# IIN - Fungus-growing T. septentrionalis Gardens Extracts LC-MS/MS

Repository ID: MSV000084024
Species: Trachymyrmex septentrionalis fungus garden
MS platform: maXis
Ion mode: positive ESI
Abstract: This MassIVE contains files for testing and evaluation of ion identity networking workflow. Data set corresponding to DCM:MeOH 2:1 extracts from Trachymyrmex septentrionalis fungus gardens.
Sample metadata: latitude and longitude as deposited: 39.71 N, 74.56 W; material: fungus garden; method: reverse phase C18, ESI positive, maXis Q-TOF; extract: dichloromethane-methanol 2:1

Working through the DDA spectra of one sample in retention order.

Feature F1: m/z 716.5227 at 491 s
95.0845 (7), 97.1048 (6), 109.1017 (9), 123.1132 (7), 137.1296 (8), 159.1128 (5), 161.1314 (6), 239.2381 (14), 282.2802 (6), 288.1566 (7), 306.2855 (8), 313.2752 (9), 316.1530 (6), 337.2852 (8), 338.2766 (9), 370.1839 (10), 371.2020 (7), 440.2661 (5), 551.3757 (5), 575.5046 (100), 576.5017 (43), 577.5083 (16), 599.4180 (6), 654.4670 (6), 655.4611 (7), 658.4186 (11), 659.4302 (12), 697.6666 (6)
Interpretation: Level 3: PE 34:2 | C39H74NO8P | [M+H]+. Sum composition; the individual chains are not resolved.
Assigned peaks: 95.0845 C7H11+; 109.1017 C8H13+; 161.1314 C12H17+; 239.2381 C16H31O+; 282.2802 C18H36NO+; 288.1566 C10H27NO6P+; 313.2752 C19H37O3+; 337.2852 C18H42O3P+; 575.5046 C37H67O4+; 599.4180 C37H60O4P+

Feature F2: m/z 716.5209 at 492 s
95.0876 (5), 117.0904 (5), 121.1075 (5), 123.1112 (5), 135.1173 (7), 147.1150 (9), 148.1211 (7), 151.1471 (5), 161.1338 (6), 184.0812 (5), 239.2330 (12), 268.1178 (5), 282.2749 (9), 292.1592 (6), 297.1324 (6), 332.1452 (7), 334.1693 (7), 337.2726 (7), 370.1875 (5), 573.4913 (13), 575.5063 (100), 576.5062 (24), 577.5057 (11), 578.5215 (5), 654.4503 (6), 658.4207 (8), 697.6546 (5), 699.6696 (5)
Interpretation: Lipid: PE 34:2 (C39H74NO8P, [M+H]+).
Assigned peaks: 117.0904 C6H13O2+; 135.1173 C10H15+; 151.1471 C11H19+; 268.1178 C13H18NO5+; 337.2726 C21H37O3+; 573.4913 C37H65O4+; 575.5063 C37H67O4+; 576.5062 C33H71NO4P+; 654.4503 C36H65NO7P+ loss of C3H10O

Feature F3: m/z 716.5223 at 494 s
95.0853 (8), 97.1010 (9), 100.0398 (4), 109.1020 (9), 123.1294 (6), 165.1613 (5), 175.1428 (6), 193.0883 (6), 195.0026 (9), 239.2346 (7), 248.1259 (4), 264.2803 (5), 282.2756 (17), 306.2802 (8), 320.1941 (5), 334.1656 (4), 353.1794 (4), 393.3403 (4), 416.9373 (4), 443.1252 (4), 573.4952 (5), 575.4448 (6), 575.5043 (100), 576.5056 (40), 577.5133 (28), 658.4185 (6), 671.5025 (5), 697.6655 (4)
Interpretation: phosphatidylethanolamine; PE 34:2; C39H74NO8P; [M+H]+.
Assigned peaks: 95.0853 C7H11+; 97.1010 C7H13+; 100.0398 C4H6NO2+; 109.1020 C8H13+; 306.2802 C20H36NO+; 334.1656 C18H24NO5+; 575.4448 C32H64O6P+; 575.5043 C37H67O4+; 671.5025 C38H72O7P+ loss of CH3NO

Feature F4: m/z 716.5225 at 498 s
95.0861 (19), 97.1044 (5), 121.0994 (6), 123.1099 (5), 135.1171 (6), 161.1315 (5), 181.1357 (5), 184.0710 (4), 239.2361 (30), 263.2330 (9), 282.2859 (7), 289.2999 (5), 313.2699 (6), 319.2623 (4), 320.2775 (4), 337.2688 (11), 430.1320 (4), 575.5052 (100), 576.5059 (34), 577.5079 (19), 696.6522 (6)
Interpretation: Lipid: PE 34:2 (C39H74NO8P, [M+H]+). Only the total of carbons and double bonds is known.
Assigned peaks: 95.0861 C7H11+; 135.1171 C10H15+; 161.1315 C12H17+; 239.2361 C16H31O+; 319.2623 C21H35O2+; 320.2775 C17H38NO4+; 575.5052 C37H67O4+

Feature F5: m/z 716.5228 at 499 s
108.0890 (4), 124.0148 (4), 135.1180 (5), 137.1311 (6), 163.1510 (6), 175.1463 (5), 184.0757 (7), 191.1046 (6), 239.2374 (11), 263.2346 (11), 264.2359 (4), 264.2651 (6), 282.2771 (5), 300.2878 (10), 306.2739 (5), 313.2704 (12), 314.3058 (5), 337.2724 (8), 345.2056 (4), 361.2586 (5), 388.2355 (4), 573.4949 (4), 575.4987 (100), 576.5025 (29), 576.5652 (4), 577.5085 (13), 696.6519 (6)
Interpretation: Ion formula C39H75NO8P+; adduct and structure open. Likely class: Glycerophospholipids.
Assigned peaks: 124.0148 C2H7NO3P+; 135.1180 C10H15+; 137.1311 C10H17+; 184.0757 C12H10NO+; 239.2374 C16H31O+; 263.2346 C18H31O+; 282.2771 C18H36NO+; 300.2878 C18H38NO2+; 314.3058 C19H40NO2+; 337.2724 C21H37O3+

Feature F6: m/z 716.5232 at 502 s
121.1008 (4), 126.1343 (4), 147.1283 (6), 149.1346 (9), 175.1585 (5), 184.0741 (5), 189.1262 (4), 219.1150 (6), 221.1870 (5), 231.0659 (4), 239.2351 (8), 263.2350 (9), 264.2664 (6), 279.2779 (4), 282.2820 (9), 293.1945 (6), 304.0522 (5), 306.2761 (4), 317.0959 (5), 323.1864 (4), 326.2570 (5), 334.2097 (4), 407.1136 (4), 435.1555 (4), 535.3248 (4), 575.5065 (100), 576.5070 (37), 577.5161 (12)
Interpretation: Ion formula C39H75NO8P+; adduct and structure open.
Assigned peaks: 121.1008 C9H13+; 189.1262 C13H17O+; 231.0659 C13H11O4+; 239.2351 C16H31O+; 263.2350 C18H31O+; 264.2664 C18H34N+; 323.1864 C18H27O5+; 575.5065 C37H67O4+; 577.5161 C37H69O4+

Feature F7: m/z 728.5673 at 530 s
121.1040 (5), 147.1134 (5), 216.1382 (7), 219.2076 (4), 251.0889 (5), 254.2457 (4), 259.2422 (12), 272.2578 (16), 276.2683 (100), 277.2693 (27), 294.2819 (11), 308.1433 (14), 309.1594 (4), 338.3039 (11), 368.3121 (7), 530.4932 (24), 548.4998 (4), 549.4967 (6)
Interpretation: Lipid HexCer 35:2;O3 (C41H77NO9, [M+H]+); chains and positions are not fixed.
Assigned peaks: 216.1382 C14H18NO+; 254.2457 C16H32NO+; 259.2422 C19H31+; 272.2578 C16H34NO2+; 276.2683 C19H34N+; 338.3039 C21H40NO2+; 530.4932 C35H64NO2+; 548.4998 C35H66NO3+

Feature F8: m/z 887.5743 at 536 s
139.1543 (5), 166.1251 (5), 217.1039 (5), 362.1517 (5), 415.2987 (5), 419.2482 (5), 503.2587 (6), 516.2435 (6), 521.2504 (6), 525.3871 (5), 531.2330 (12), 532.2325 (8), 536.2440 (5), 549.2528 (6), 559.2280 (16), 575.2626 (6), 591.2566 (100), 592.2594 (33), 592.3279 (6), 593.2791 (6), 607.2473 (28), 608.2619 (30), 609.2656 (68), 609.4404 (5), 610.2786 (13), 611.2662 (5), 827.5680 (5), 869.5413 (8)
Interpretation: No annotation.

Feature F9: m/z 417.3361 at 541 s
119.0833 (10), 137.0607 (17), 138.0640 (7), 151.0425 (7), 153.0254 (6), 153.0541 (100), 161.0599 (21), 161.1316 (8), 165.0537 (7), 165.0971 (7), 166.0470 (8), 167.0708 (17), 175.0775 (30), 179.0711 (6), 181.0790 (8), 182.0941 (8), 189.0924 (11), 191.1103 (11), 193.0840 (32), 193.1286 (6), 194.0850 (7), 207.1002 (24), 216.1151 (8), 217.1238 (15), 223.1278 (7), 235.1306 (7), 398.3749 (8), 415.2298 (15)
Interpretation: Ion formula C27H45O3+; adduct and structure open.
Assigned peaks: 137.0607 C8H9O2+; 153.0541 C8H9O3+; 161.0599 C10H9O2+; 161.1316 C12H17+; 165.0537 C9H9O3+; 167.0708 C9H11O3+; 179.0711 C10H11O3+; 189.0924 C12H13O2+; 207.1002 C12H15O3+; 217.1238 C14H17O2+

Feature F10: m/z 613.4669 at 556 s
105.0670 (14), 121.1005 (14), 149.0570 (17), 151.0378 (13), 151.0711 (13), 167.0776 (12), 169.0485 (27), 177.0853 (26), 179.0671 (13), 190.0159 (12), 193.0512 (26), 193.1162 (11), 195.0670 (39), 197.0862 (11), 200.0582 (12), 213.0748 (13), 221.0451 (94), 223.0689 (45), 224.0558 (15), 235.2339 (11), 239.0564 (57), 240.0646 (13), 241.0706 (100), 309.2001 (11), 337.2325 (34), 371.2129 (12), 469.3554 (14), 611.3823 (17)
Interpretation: Unknown.

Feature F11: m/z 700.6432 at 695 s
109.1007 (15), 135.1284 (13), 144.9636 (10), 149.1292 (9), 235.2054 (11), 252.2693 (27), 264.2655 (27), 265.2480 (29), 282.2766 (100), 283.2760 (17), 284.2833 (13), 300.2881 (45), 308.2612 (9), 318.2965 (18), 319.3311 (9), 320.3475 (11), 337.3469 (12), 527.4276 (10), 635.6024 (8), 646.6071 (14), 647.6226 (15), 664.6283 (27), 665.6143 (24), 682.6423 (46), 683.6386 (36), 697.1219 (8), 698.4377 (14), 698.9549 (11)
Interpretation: Ion formula C42H86NO6+; adduct and structure open.
Assigned peaks: 109.1007 C8H13+; 235.2054 C16H27O+; 252.2693 C17H34N+; 282.2766 C18H36NO+; 300.2881 C18H38NO2+; 337.3469 C23H45O+; 635.6024 C41H79O4+ loss of CH7NO2; 664.6283 C42H82NO4+ loss of 2 H2O
